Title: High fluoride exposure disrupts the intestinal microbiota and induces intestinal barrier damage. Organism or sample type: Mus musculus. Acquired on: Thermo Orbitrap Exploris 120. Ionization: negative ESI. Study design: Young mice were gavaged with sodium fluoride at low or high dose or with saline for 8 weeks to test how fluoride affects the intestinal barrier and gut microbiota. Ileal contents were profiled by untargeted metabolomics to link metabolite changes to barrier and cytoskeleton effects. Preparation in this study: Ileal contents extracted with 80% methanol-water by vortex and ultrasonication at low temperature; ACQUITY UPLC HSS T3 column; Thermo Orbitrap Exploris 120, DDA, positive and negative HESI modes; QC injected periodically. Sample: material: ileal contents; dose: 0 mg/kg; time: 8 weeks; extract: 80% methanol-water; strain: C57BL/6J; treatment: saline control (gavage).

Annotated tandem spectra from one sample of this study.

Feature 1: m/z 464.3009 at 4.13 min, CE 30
74.0246		0.040 C2H4NO2-
420.3110		0.005 C25H42NO4- loss of CO2
464.2995		1.000 precursor
Call: [M-H]- of C26H43NO6: glycocholic acid, CC(CCC(=O)NCC(=O)O)C1CCC2C3C(O)CC4CC(O)CCC4(C)C3CC(O)C12C, or an isomer much like it. Class: Steroids and steroid derivatives. Estimated probability 0.95.
Ranked candidates for C26H43NO6 [M-H]-: glycocholic acid, CC(CCC(=O)NCC(=O)O)C1CCC2C3C(O)CC4CC(O)CCC4(C)C3CC(O)C12C, p=36% | glycohyocholic acid, CC(CCC(=O)NCC(=O)O)C1CCC2C3C(O)C(O)C4CC(O)CCC4(C)C3CCC12C, p=17% | CC(CCC(=O)NCC(=O)O)C1CCC2C3CC(O)C4CC(O)CCC4(C)C3CC(O)C12C, p=11% | CC(CCC(=O)NCC(=O)O)C1CCC2C3(O)CCC4CC(O)CCC4(C)C3CC(O)C12C, p=9% | none of these, p=27%

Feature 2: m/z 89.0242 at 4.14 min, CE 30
41.0033		0.015 C2HO- loss of CH4O2
43.0189		0.150 C2H3O- loss of CH2O2
59.0138		0.037 C2H3O2- loss of CH2O
71.0135		0.018 C3H3O2- loss of H2O
89.0242		1.000 precursor
Call: Composition C3H5O3-; not identified further. May be an in-source fragment. Estimated probability 1.00.

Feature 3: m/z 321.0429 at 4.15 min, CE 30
74.0246		0.035
79.9573		0.044
80.9651		0.024 HO3S-
121.0293		0.024 C7H5O2-
241.0865		0.459 C15H13O3- loss of SO3
321.0429		1.000 precursor
Call: Likely formula C15H14O6S ([M-H]-, ion C15H13O6S-). Estimated probability 0.99.
Ranked candidates for C15H14O6S [M-H]-: O=S(=O)(O)Oc1ccc(C2COc3cc(O)ccc3C2)cc1, p=44% | O=S(=O)(O)Oc1ccc2c(c1)OCC(c1ccc(O)cc1)C2 (in silico), p=3% | none of these, p=53%

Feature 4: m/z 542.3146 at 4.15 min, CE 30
80.9654		0.236 HO3S-
96.9603		0.216 HO4S-
116.9284		0.364
117.9285		0.137
406.2953		1.000 C24H40NO4-
432.3106		0.129 C26H42NO4-
462.2811		0.116 C27H42O4S-•
480.2407		0.086 C25H38NO6S- loss of C3H10O
496.3039		0.392
506.1994		0.271
Call: Composition C28H48NO7S-; not identified further. Estimated probability 0.95.

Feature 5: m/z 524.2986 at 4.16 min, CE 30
78.9590		0.112 O3P-
137.0242		0.059
152.9955		1.000 C3H6O5P-
171.0063		0.042 C3H8O6P-
437.2663		0.488 C21H42O7P- loss of C3H5NO2
Call: LPS 18:0, C24H48NO9P, [M-H]- (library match).

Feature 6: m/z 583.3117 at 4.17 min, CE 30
85.0293		0.016 C4H5O2-
113.0242		0.113 C5H5O3-
133.0139		0.017 C4H5O5-
165.0555		0.064 C9H9O3-
175.0245		0.043 C6H7O6-
195.0660		0.034 C10H11O4-
407.2797		0.029 C24H39O5-
515.2880		0.021
548.1376		0.029
583.3107		1.000 precursor
Call: Composition C30H47O11-; not identified further. Class: Steroids and steroid derivatives. Estimated probability 0.97.

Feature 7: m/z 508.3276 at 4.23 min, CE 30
74.0246		0.051 C2H4NO2-
118.0507		0.019 C4H8NO3-
296.1104		0.033
297.1180		0.220
420.3106		0.057 C25H42NO4- loss of C3H4O3
446.2863		0.074
464.3008		0.921 C26H42NO6- loss of C2H4O
465.3038		0.034
508.3335		1.000
Call: [M-H]- of C28H47NO7. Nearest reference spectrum Thr-bMCA, CC(O)C(NC(=O)CCC(C)C1CCC2C3C(O)C(O)C4CC(O)CCC4(C)C3CCC12C)C(=O)O; the fit is partial, so an isomer is as likely.

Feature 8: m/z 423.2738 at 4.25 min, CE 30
59.0137		0.248 C2H3O2-
327.2323		0.020 C22H31O2- loss of C2H8O4
363.2531		0.179 C22H35O4- loss of C2H4O2
423.2737		1.000 precursor
Call: Composition C24H39O6-; not identified further. May be an in-source fragment. Estimated probability 1.00.
